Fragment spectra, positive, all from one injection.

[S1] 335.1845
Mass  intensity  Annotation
95.049  55  C6H7O+
121.101  34  C9H13+
123.044  90  C7H7O2+
125.059  16  C7H9O2+
145.101  18  C11H13+
155.070  39  C8H11O3+
161.096  39  C11H13O+
163.111  100  C11H15O+
175.111  19  C12H15O+
179.106  18  C11H15O2+
181.122  61  C11H17O2+
221.132  15  C17H17+
225.127  23  C16H17O+
239.143  34  C17H19O+
249.127  20  C18H17O+
257.153  47  C17H21O2+
267.137  64  C18H19O2+
285.148  67  C18H21O3+
299.163  18  C19H23O3+
303.158  25  C18H23O4+
317.174  54  C19H25O4+
335.185  93  C19H27O5+ precursor
Annotation: The ion is C19H27O5+. Elutes at 287 s.

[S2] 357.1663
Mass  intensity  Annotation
149.059  10  C9H9O2+
163.075  2  C10H11O2+
177.052  49  C8H10NaO3+
178.055  3
203.104  40  C11H16NaO2+
204.107  3
211.145  2
218.078  1
244.130  1
357.166  100  C19H26NaO5+ precursor
Annotation: C19H26NaO5+; most likely C19H26O5 as [M+Na]+. No structure assigned. Elutes at 287 s.

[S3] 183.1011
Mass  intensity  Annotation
55.054  3  C4H7+
67.054  4  C5H7+
93.070  4  C7H9+
95.049  4  C6H7O+
95.085  4  C7H11+
97.065  4  C6H9O+
109.101  5  C8H13+
111.044  9  C6H7O2+
113.963  13
119.085  4  C9H11+
123.044  14  C7H7O2+
125.059  16  C7H9O2+
131.974  7
133.101  5
139.075  18  C8H11O2+
141.054  31  C7H9O3+
151.111  4
159.969  5
165.091  12  C10H13O2+
166.085  5
167.070  10  C9H11O3+
183.101  100  C10H15O3+ precursor
Annotation: The ion is C10H15O3+. Elutes at 288 s.

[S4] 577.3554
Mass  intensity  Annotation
100.112  11  C6H14N+
184.133  4  C10H18NO2+
212.128  7  C11H18NO3+
224.164  3
234.110  4
251.136  11  C11H20N2NaO3+
252.120  19  C11H19NNaO4+
319.198  5  C16H28N2NaO3+
360.224  2
365.204  97
366.207  9
376.220  16  C18H31N3NaO4+
430.303  19  C23H41N3NaO3+
431.306  2
474.293  100  C24H41N3NaO5+
475.296  13
492.303  22  C24H43N3NaO6+
493.307  3
577.356  39  C28H50N4NaO7+ precursor
Annotation: C28H50N4NaO7+; most likely C28H50N4O7 as [M+Na]+. No structure assigned. Elutes at 290 s.

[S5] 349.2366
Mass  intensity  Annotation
81.070  48  C6H9+
85.065  21  C5H9O+
95.049  25  C6H7O+
95.085  30  C7H11+
99.080  16  C6H11O+
107.085  18  C8H11+
109.101  34  C8H13+
119.085  15  C9H11+
121.101  18  C9H13+
123.044  38  C7H7O2+
135.117  13  C10H15+
141.054  24  C7H9O3+
147.080  17  C10H11O+
185.096  17  C13H13O+
203.106  18  C13H15O2+
209.190  31  C14H25O+
221.116  47  C13H17O3+
251.163  14  C15H23O3+
313.215  31  C21H29O2+
331.097  13
331.226  36  C21H31O3+
349.237  100  C21H33O4+ precursor
Annotation: The ion is C21H33O4+. Class: Prenol lipids. Elutes at 290 s.

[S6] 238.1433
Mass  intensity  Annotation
109.064  2
125.023  5  C6H5O3+
125.059  3
137.096  3
139.039  4
139.075  2
142.050  4  C6H8NO3+
153.091  10  C9H13O2+
178.122  76  C11H16NO+
179.126  5
180.101  3
181.086  6  C10H13O3+
198.112  100  C10H16NO3+
221.036  3
238.143  73  C13H20NO3+ precursor
Annotation: The ion is C13H20NO3+. Elutes at 292 s.

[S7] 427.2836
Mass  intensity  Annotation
67.054  12  C5H7+
85.065  52  C5H9O+
95.049  8  C6H7O+
95.085  8  C7H11+
113.059  30  C6H9O2+
119.085  7  C9H11+
123.080  10  C8H11O+
143.085  18  C11H11+
145.101  7  C11H13+
157.101  10  C12H13+
159.117  8  C12H15+
187.075  8  C12H11O2+
209.132  15  C16H17+
249.163  32  C19H21+
267.174  100  C19H23O+
268.177  11
285.184  15  C19H25O2+
295.205  7  C21H27O+
297.221  16  C21H29O+
391.262  21  C27H35O2+
409.272  32  C27H37O3+
427.283  35  C27H39O4+ precursor
Annotation: The ion is C27H39O4+. Class: Steroids and steroid derivatives. Elutes at 293 s.

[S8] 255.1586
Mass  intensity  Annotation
57.070  10  C4H9+
71.049  11  C4H7O+
79.054  9  C6H7+
93.070  25  C7H9+
105.070  10  C8H9+
107.085  23  C8H11+
119.085  13  C9H11+
121.065  16  C8H9O+
121.101  37  C9H13+
131.085  66  C10H11+
135.117  40  C10H15+
145.101  71  C11H13+
149.059  31
149.096  100  C10H13O+
163.111  92  C11H15O+
173.096  17  C12H13O+
183.020  14
191.106  90  C12H15O2+
194.117  10
195.138  17  C12H19O2+
205.122  39  C13H17O2+
223.132  70  C13H19O3+
Annotation: The ion is C14H23O4+. Class: Fatty Acyls. Elutes at 293 s.

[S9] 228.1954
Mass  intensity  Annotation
55.054  16  C4H7+
67.054  27  C5H7+
69.070  21  C5H9+
81.070  40  C6H9+
83.085  44  C6H11+
93.070  13  C7H9+
95.085  100  C7H11+
97.065  11  C6H9O+
97.101  29  C7H13+
109.101  67  C8H13+
111.080  13  C7H11O+
119.085  17  C9H11+
123.117  10  C9H15+
133.101  21  C10H13+
147.116  12  C11H15+
151.148  12  C11H19+
175.148  75  C13H19+
187.075  30
193.158  39  C13H21O+
210.121  10
211.169  15  C13H23O2+
228.196  18  C13H26NO2+ precursor
Annotation: The ion is C13H26NO2+. Class: Fatty Acyls. Elutes at 293 s.

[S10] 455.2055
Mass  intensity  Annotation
69.070  52  C5H9+
81.070  17  C6H9+
85.065  34  C5H9O+
95.085  16  C7H11+
109.065  18  C7H9O+
111.080  100  C7H11O+
113.059  78  C6H9O2+
121.065  19  C8H9O+
139.075  22  C8H11O2+
152.083  95  C9H12O2+•
153.091  33  C9H13O2+
187.075  26  C12H11O2+
207.101  55  C12H15O3+
225.112  29  C12H17O4+
239.106  32  C16H15O2+
241.085  23  C15H13O3+
251.126  19
276.120  17
333.148  19  C22H21O3+
361.142  18  C23H21O4+
437.267  19
455.203  28  C26H31O7+ precursor
Annotation: Best ion formula, uncertain: C26H31O7+. Elutes at 293 s.

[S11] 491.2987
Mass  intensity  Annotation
69.070  48  C5H9+
81.070  95  C6H9+
83.085  67  C6H11+
93.070  48  C7H9+
95.085  100  C7H11+
99.044  51  C5H7O2+
99.080  87  C6H11O+
107.085  59  C8H11+
109.101  41  C8H13+
113.096  47  C7H13O+
121.101  58  C9H13+
123.117  92  C9H15+
133.101  38  C10H13+
139.111  56  C9H15O+
159.065  58  C7H11O4+
159.116  41  C12H15+
187.075  43  C12H11O2+
301.216  41  C20H29O2+
437.267  44  C28H37O4+
455.278  62  C28H39O5+
473.290  60  C28H41O6+
491.302  76  C28H43O7+ precursor
Annotation: The ion is C28H43O7+. Another ion of the same compound would help confirm this. Elutes at 296 s.

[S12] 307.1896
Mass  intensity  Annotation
71.085  57  C5H11+
81.033  9  C5H5O+
81.070  11  C6H9+
95.049  9  C6H7O+
99.080  68  C6H11O+
109.065  82  C7H9O+
133.064  4  C9H9O+
137.059  100  C8H9O2+
137.095  5  C9H13O+
141.091  4  C8H13O2+
145.101  5  C11H13+
147.080  7  C10H11O+
151.111  25  C10H15O+
173.096  14  C12H13O+
175.075  9  C11H11O2+
179.106  41  C11H15O2+
191.106  27  C12H15O2+
193.122  14  C12H17O2+
205.122  4  C13H17O2+
271.169  12  C18H23O2+
289.179  30  C18H25O3+
307.190  24  C18H27O4+ precursor
Annotation: The ion is C18H27O4+. Elutes at 297 s.

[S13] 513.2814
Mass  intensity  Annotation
81.070  1
83.085  1
95.085  1
109.101  1
123.117  1
135.044  1
147.044  1
149.059  1  C9H9O2+
187.075  3  C12H11O2+
188.079  1
203.070  1
205.086  2  C12H13O3+
292.154  1
309.037  1
341.208  1  C20H30NaO3+
348.123  2
369.202  5  C21H30NaO4+
370.206  1
387.213  21  C21H32NaO5+
388.217  3
495.275  2
513.281  100  C28H42NaO7+ precursor
Annotation: C28H42NaO7+; most likely C28H42O7 as [M+Na]+. No structure assigned. Elutes at 297 s.

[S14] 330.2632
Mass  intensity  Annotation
67.054  9  C5H7+
69.070  10  C5H9+
81.070  22  C6H9+
83.085  9  C6H11+
85.101  15  C6H13+
93.070  13  C7H9+
95.085  20  C7H11+
109.101  12  C8H13+
113.096  22  C7H13O+
119.085  11  C9H11+
121.101  18  C9H13+
133.101  11  C10H13+
147.116  10  C11H15+
161.107  15
173.132  19  C13H17+
266.247  100  C17H32NO+
267.251  11
275.200  14
284.258  84  C17H34NO2+
285.261  8
312.252  24  C18H34NO3+
330.263  93  C18H36NO4+ precursor
Annotation: C18H36NO4+; most likely C18H35NO4 as [M+H]+. No structure assigned. Elutes at 300 s.
Possible structures for C18H35NO4 [M+H]+ (probability): 2-aminooctadecanedioic acid, NC(CCCCCCCCCCCCCCCC(=O)O)C(=O)O (0.19); not listed (0.81)

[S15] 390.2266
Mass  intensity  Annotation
71.085  22  C5H11+
72.081  14  C4H10N+
114.091  30  C6H12NO+
131.085  90  C10H11+
133.028  76  C8H5O2+
145.101  29  C11H13+
149.023  100  C8H5O3+
149.059  26  C9H9O2+
159.080  19  C11H11O+
160.096  17  C7H14NO3+
161.059  42  C10H9O2+
175.075  33  C11H11O2+
187.075  82  C12H11O2+
195.116  13  C15H15+
199.075  13  C13H11O2+
205.085  33  C12H13O3+
213.127  20  C15H17O+
217.085  30  C13H13O3+
231.137  82  C15H19O2+
301.085  56
315.100  18
373.143  13
Annotation: The ion is C22H32NO5+. Class: Naphthofurans. Elutes at 301 s.

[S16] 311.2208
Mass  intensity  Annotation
67.054  30  C5H7+
71.085  33  C5H11+
81.070  47  C6H9+
83.085  47  C6H11+
91.054  28  C7H7+
93.070  47  C7H9+
95.085  38  C7H11+
99.080  40  C6H11O+
105.070  27  C8H9+
107.085  27  C8H11+
111.080  32  C7H11O+
119.085  38  C9H11+
121.101  29  C9H13+
131.085  26  C10H11+
133.101  48  C10H13+
145.101  29  C11H13+
147.117  32  C11H15+
159.117  40  C12H15+
173.132  55
257.189  31  C18H25O+
275.200  100  C18H27O2+
293.210  38  C18H29O3+
Annotation: The ion is C18H31O4+. Class: Fatty Acyls. Elutes at 303 s.

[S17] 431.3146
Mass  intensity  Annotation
67.054  3
85.065  7
107.085  6  C8H11+
109.101  7  C8H13+
113.059  6
121.101  10  C9H13+
133.101  5  C10H13+
145.101  4  C11H13+
147.117  8  C11H15+
157.101  14  C12H13+
159.116  8  C12H15+
171.116  5  C13H15+
175.111  5  C12H15O+
197.132  4  C15H17+
253.195  52  C19H25+
254.198  6
271.205  100  C19H27O+
272.208  13
355.262  9
413.304  35
414.307  7
431.314  16  C27H43O4+ precursor
Annotation: Level 3: related to the [M+H]+ ion of diosgenin, CC1CCC2(OC1)OC1CC3C4CC=C5CC(O)CCC5(C)C4CCC3(C)C1C2C, with +O (+15.9949 Da). So [M+H]+ of C27H42O4. Most simply an extra oxygen (hydroxylated or oxidized form), position undetermined. Treat the relationship as a lead only. Elutes at 304 s.

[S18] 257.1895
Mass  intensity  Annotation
67.054  16  C5H7+
81.070  14  C6H9+
117.070  16  C9H9+
129.070  20  C10H9+
131.085  18  C10H11+
141.070  10  C11H9+
145.101  19  C11H13+
155.085  9  C12H11+
157.101  17  C12H13+
159.116  70  C12H15+
169.101  15  C13H13+
171.116  36  C13H15+
173.132  50  C13H17+
183.020  23
183.117  39  C14H15+
185.132  17  C14H17+
197.132  31  C15H17+
211.148  9  C16H19+
239.047  26
239.179  98  C18H23+
240.182  11
257.190  100  C18H25O+ precursor
Annotation: The ion is C18H25O+. Possibly an in-source product of S16. Elutes at 304 s.

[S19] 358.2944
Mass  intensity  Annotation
62.060  78  C2H8NO+
67.054  7  C5H7+
79.054  6  C6H7+
81.070  11  C6H9+
84.081  5  C5H10N+
93.070  6  C7H9+
95.085  11  C7H11+
106.065  7  C7H8N+
107.085  6  C8H11+
109.101  7  C8H13+
135.117  8  C10H15+
145.101  7  C11H13+
147.117  5  C11H15+
162.127  100  C11H16N+
177.088  6
222.149  7
272.080  8
282.169  24
322.273  61  C20H36NO2+
323.282  7
330.120  5
340.284  18  C20H38NO3+
Annotation: The ion is C20H40NO4+. Elutes at 304 s.

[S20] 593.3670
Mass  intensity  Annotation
85.028  26  C4H5O2+
85.065  10  C5H9O+
97.028  7  C5H5O2+
107.085  9  C8H11+
109.101  11  C8H13+
113.059  9  C6H9O2+
121.101  12  C9H13+
127.039  9  C6H7O3+
133.101  9  C10H13+
145.049  9  C6H9O4+
145.101  7  C11H13+
147.116  14  C11H15+
157.101  32  C12H13+
159.116  11  C12H15+
171.116  8  C13H15+
253.194  100  C19H25+
254.198  10
271.205  42  C19H27O+
433.257  24  C25H37O6+
517.315  7  C30H45O7+
575.356  28  C33H51O8+
593.370  8  C33H53O9+ precursor
Annotation: The ion is C33H53O9+. Class: Steroids and steroid derivatives. Elutes at 304 s.

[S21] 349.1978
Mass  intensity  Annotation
55.054  1  C4H7+
59.049  2  C3H7O+
69.070  1  C5H9+
81.070  1  C6H9+
83.085  2  C6H11+
95.085  1  C7H11+
109.101  1  C8H13+
113.059  11  C6H9O2+
114.063  1
121.101  1  C9H13+
123.044  1  C7H7O2+
123.117  1  C9H15+
163.111  1  C11H15O+
187.076  1  C12H11O2+
191.106  1  C12H15O2+
193.084  1  C9H14NaO3+
313.214  2
331.100  1
331.188  11  C18H28NaO4+
331.225  1
332.191  2
349.198  100  C18H30NaO5+ precursor
Annotation: C18H30NaO5+; most likely C18H30O5 as [M+Na]+. No structure assigned. Elutes at 307 s.

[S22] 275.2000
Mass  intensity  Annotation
67.054  6  C5H7+
81.070  9  C6H9+
91.054  7  C7H7+
93.070  9  C7H9+
95.085  11  C7H11+
105.070  9  C8H9+
107.085  7  C8H11+
109.101  9  C8H13+
119.085  14  C9H11+
121.101  10  C9H13+
133.101  15  C10H13+
145.101  6  C11H13+
147.116  19  C11H15+
159.116  8  C12H15+
161.132  16  C12H17+
173.132  7  C13H17+
215.179  9  C16H23+
229.158  6  C16H21O+
239.179  8  C18H23+
257.080  13
257.189  11  C18H25O+
275.200  100  C18H27O2+ precursor
Annotation: The ion is C18H27O2+. Class: Fatty Acyls. Elutes at 307 s.

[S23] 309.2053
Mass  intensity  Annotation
71.085  25  C5H11+
81.069  22  C6H9+
83.084  54  C6H11+
93.070  25  C7H9+
95.085  35  C7H11+
99.080  35  C6H11O+
109.065  23  C7H9O+
111.080  29  C7H11O+
133.101  24  C10H13+
135.117  24  C10H15+
137.059  31  C8H9O2+
137.096  27  C9H13O+
145.101  23  C11H13+
175.095  29
179.106  46  C11H15O2+
193.122  31  C12H17O2+
209.117  25  C12H17O3+
212.971  21
230.982  22
273.184  36  C18H25O2+
291.195  100  C18H27O3+
309.204  58  C18H29O4+ precursor
Annotation: The ion is C18H29O4+. Elutes at 308 s.

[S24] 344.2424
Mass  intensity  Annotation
67.054  4  C5H7+
71.085  4  C5H11+
81.033  6  C5H5O+
81.070  5  C6H9+
83.085  8  C6H11+
91.054  5  C7H7+
95.085  12  C7H11+
99.080  6  C6H11O+
102.091  4
111.080  5  C7H11O+
119.085  6  C9H11+
133.101  4  C10H13+
147.116  16  C11H15+
167.106  7  C10H15O2+
175.096  4  C8H15O4+
179.106  5  C11H15O2+
193.122  5
197.117  5  C11H17O3+
209.117  16
240.232  100  C15H30NO+
241.235  24
291.195  10  C18H27O3+
Annotation: The ion is C18H34NO5+. Elutes at 308 s.

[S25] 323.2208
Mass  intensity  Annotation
67.054  15  C5H7+
71.085  50  C5H11+
79.054  14  C6H7+
81.070  25  C6H9+
93.070  21  C7H9+
95.085  5  C7H11+
99.080  56  C6H11O+
107.085  15  C8H11+
109.065  54  C7H9O+
111.044  10  C6H7O2+
131.085  8  C10H11+
133.101  6  C10H13+
135.116  47  C10H15+
137.059  100  C8H9O2+
139.111  7  C9H15O+
157.101  21  C12H13+
163.111  8  C11H15O+
175.111  16  C12H15O+
177.091  9  C11H13O2+
273.184  17  C18H25O2+
291.195  6  C18H27O3+
323.220  6  C19H31O4+ precursor
Annotation: The ion is C19H31O4+. Elutes at 309 s.

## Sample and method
Organism: Alternaria
Acquired on: Q Exactive
Preparation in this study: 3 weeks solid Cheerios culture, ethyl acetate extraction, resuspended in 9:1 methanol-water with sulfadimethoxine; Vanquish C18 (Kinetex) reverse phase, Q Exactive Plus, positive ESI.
Time: 3 weeks
Method: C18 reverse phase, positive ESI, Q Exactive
Material: fungal culture extract
Extract: ethyl acetate
Dataset: Chemical and Genetic Fungal Diversity
Repository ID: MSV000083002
